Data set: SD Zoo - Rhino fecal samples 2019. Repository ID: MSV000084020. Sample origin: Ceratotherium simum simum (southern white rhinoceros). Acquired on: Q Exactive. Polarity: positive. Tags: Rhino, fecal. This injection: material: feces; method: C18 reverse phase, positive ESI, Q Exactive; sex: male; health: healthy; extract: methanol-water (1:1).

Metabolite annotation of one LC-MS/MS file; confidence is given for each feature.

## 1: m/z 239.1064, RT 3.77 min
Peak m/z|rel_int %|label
239.1066|16.9|C16H15O2+ precursor
145.0648|40.7|C10H9O+ (C6H6O lost)
121.9529|4.1|
109.9746|4.3|
107.0491|100.0|C7H7O+
95.0489|4.5|C6H7O+
56.9653|4.9|
What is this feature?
C16H15O2+; most likely C16H14O2 as [M+H]+. No structure assigned. (p = 0.76)

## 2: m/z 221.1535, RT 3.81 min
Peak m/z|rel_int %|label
221.1528|100.0|C14H21O2+ precursor
203.1429|57.2|C14H19O+ (H2O lost)
185.1323|59.6|C14H17+ (2 H2O lost)
175.1478|39.9|C13H19+ (CH2O2 lost)
175.1116|41.7|C12H15O+ (C2H6O lost)
175.0278|25.0|
161.1322|22.7|C12H17+ (C2H4O2 lost)
161.0956|19.2|C11H13O+ (C3H8O lost)
157.1005|12.7|C12H13+ (C2H8O2 lost)
147.1163|17.7|C11H15+ (C3H6O2 lost)
143.0854|17.5|C11H11+ (C3H10O2 lost)
123.0805|27.1|C8H11O+ (C6H10O lost)
121.1010|24.5|C9H13+
119.0856|39.9|C9H11+
109.0648|13.9|C7H9O+
107.0852|13.7|C8H11+
105.0699|23.3|C8H9+
99.0805|22.0|C6H11O+
95.0855|17.8|C7H11+
93.0698|38.4|C7H9+
91.0542|22.7|C7H7+
90.9766|27.4|
81.0700|34.3|C6H9+
79.0543|14.8|C6H7+
67.0546|18.3|C5H7+
66.9865|8.7|
55.0548|7.1|C4H7+
What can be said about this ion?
Ion formula C14H21O2+; adduct and structure open. (p = 1.00)

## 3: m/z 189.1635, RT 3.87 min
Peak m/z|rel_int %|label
189.1636|100.0|C14H21+ precursor
161.1327|14.2|C12H17+ (C2H4 lost)
161.0965|3.8|
147.1169|29.0|C11H15+ (C3H6 lost)
145.1004|5.3|C11H13+ (C3H8 lost)
135.1163|3.1|C10H15+ (C4H6 lost)
133.1011|43.8|C10H13+ (C4H8 lost)
121.1012|8.5|C9H13+ (C5H8 lost)
119.0853|30.0|C9H11+ (C5H10 lost)
109.1011|6.4|C8H13+ (C6H8 lost)
107.0851|14.9|C8H11+ (C6H10 lost)
105.0699|17.9|C8H9+ (C6H12 lost)
95.0854|17.6|C7H11+ (C7H10 lost)
93.0699|9.0|C7H9+ (C7H12 lost)
91.0542|9.0|C7H7+ (C7H14 lost)
81.8871|3.2|
81.0700|11.8|C6H9+
69.0704|4.2|C5H9+
67.0545|3.6|C5H7+
65.9641|2.5|
51.0733|2.1|
What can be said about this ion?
Ion formula C14H21+; adduct and structure open. (p = 1.00)

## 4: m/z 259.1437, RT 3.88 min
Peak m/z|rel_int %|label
259.1446|100.0|C15H19N2O2+ precursor
231.1493|94.8|C14H19N2O+ (CO lost)
228.1581|5.7|
216.1387|6.2|C14H18NO+ (HNCO lost)
214.1218|9.8|C14H16NO+ (CH3NO lost)
203.1167|8.7|
189.1019|6.0|C11H13N2O+ (C4H6O lost)
164.0702|9.6|C9H10NO2+ (C6H9N lost)
155.9064|5.6|
138.0926|5.7|
122.0601|18.3|C7H8NO+
Identity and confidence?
Ion formula C15H19N2O2+; adduct and structure open. (p = 1.00)

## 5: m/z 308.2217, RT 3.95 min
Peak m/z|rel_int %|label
308.2216|100.0|C18H30NO3+ precursor
291.1935|9.1|
290.2115|30.7|C18H28NO2+ (H2O lost)
202.8592|7.7|
151.1811|5.8|
150.1966|6.7|
147.1173|6.9|C11H15+
120.0699|7.3|
119.0855|7.9|C9H11+
109.1017|9.0|C8H13+
109.0648|7.2|C7H9O+
95.0494|6.6|C6H7O+
Best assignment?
Ion formula C18H30NO3+; adduct and structure open. (p = 0.98).
Candidates for C18H29NO3 [M+H]+, with the chance of each: 20% CC12CCC(O)CC1=CC(O)C1C2NCC2(C)C(O)CCC12; 7% O=C(O)CC1(CN2CC3(CCCCC3)CC2=O)CCCCC1; 73% none of these
